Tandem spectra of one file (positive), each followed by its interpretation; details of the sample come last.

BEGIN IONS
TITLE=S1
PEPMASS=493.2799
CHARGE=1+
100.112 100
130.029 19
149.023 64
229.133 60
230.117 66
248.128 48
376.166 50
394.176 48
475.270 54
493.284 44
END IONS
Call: The ion is C28H37N4O4+. Likely class: Benzene and substituted derivatives. Confidence 0.96. Observed at 665 s.
Peak assignments: m/z 493.284 C28H37N4O4+ precursor | m/z 475.270 C28H35N4O3+ | m/z 394.176 C22H24N3O4+ | m/z 248.128 C14H18NO3+ | m/z 230.117 C14H16NO2+ | m/z 229.133 C14H17N2O+ | m/z 149.023 C8H5O3+ | m/z 100.112 C6H14N+

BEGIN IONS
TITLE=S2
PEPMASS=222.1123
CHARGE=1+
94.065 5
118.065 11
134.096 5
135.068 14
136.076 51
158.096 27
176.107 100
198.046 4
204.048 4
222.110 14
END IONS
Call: C12H16NO3+; most likely C12H15NO3 as [M+H]+. No structure assigned. Confidence 0.99. Observed at 665 s.
Peak assignments: m/z 222.110 C12H16NO3+ precursor | m/z 176.107 C11H14NO+ | m/z 158.096 C11H12N+ | m/z 136.076 C8H10NO+ | m/z 135.068 C8H9NO+• | m/z 134.096 C9H12N+ | m/z 118.065 C8H8N+ | m/z 94.065 C6H8N+

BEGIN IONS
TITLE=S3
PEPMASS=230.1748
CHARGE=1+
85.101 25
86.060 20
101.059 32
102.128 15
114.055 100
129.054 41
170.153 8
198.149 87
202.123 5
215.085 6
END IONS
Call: C12H24NO3+; most likely C12H23NO3 as [M+H]+. No structure assigned. Likely class: Fatty Acyls. Confidence 0.99. Observed at 660 s.
Peak assignments: m/z 198.149 C11H20NO2+ | m/z 170.153 C10H20NO+ | m/z 129.054 C6H9O3+ | m/z 114.055 C5H8NO2+ | m/z 102.128 C6H16N+ | m/z 101.059 C5H9O2+ | m/z 86.060 C4H8NO+ | m/z 85.101 C6H13+

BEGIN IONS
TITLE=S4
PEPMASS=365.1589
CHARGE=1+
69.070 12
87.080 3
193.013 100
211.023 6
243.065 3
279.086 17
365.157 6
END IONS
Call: Tentative composition C19H25O7+. Confidence 0.83. Observed at 661 s.
Peak assignments: m/z 365.157 C19H25O7+ precursor | m/z 279.086 C14H15O6+ | m/z 211.023 C9H7O6+ | m/z 193.013 C9H5O5+ | m/z 69.070 C5H9+

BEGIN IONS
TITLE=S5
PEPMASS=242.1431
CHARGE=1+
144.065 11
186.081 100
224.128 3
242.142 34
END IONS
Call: Best structure, with high confidence: Terbutryn, CCNc1nc(NC(C)(C)C)nc(SC)n1 (C10H19N5S, [M+H]+). Likely class: Triazines. Confidence 0.95. Observed at 664 s.
Peak assignments: m/z 242.142 C10H20N5S+ precursor | m/z 186.081 C6H12N5S+ from *Nc1nc(NCC)nc(SC)n1
Ranked candidates for C10H19N5S [M+H]+: Terbutryn, CCNc1nc(NC(C)(C)C)nc(SC)n1: 0.95 | none of these: 0.05

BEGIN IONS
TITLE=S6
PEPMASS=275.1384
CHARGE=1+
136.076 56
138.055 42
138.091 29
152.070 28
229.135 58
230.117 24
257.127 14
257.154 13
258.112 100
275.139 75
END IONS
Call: The ion is C15H19N2O3+. Confidence 0.98. Observed at 663 s.
Peak assignments: m/z 275.139 C15H19N2O3+ precursor | m/z 258.112 C15H16NO3+ | m/z 230.117 C14H16NO2+ | m/z 152.070 C8H10NO2+ | m/z 138.091 C8H12NO+ | m/z 138.055 C7H8NO2+ | m/z 136.076 C8H10NO+

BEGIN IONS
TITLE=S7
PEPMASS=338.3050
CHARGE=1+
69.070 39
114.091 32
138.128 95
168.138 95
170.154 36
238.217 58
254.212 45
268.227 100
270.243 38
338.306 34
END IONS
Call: The ion is C21H40NO2+. Confidence 0.92. Observed at 657 s.
Peak assignments: m/z 338.306 C21H40NO2+ precursor | m/z 270.243 C16H32NO2+ | m/z 268.227 C16H30NO2+ | m/z 254.212 C15H28NO2+ | m/z 238.217 C15H28NO+ | m/z 170.154 C10H20NO+ | m/z 168.138 C10H18NO+ | m/z 138.128 C9H16N+ | m/z 114.091 C6H12NO+ | m/z 69.070 C5H9+

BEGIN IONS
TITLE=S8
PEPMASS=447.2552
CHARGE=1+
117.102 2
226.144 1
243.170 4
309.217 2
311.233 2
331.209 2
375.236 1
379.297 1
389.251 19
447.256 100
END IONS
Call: C20H40NaO9+; most likely C20H40O9 as [M+Na]+. No structure assigned. Confidence 0.91. Observed at 640 s.
Peak assignments: m/z 447.256 C20H40NaO9+ precursor | m/z 389.251 C18H38NaO7+ | m/z 331.209 C15H32NaO6+
Ranked candidates for C20H40O9 [M+Na]+: CC(O)COC(C)COC(C)COC(C)COC(C)COC(C)COCC(=O)O (in silico): 0.05 | CC(CO)OCC(C)OCC(C)OCC(C)OCC(C)OCC(C)OCC(=O)O (in silico): 0.05 | O=C(O)COCCCOCCCOCCCOCCCOCCCOCCCO (in silico): 0.03 | none of these: 0.87

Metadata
Source given for the study: environmental samples
Mass spectrometer: Q Exactive
Preparation in this study: Solid-phase extraction (PPL) of seawater and microlayer samples, then untargeted LC-MS/MS on a Q Exactive.
Study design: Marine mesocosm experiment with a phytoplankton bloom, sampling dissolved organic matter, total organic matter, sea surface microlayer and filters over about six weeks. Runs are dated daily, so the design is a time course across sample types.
Material: dissolved organic matter
Extract: solid-phase extraction (PPL)
Setting: seaspray mesocosm
Project: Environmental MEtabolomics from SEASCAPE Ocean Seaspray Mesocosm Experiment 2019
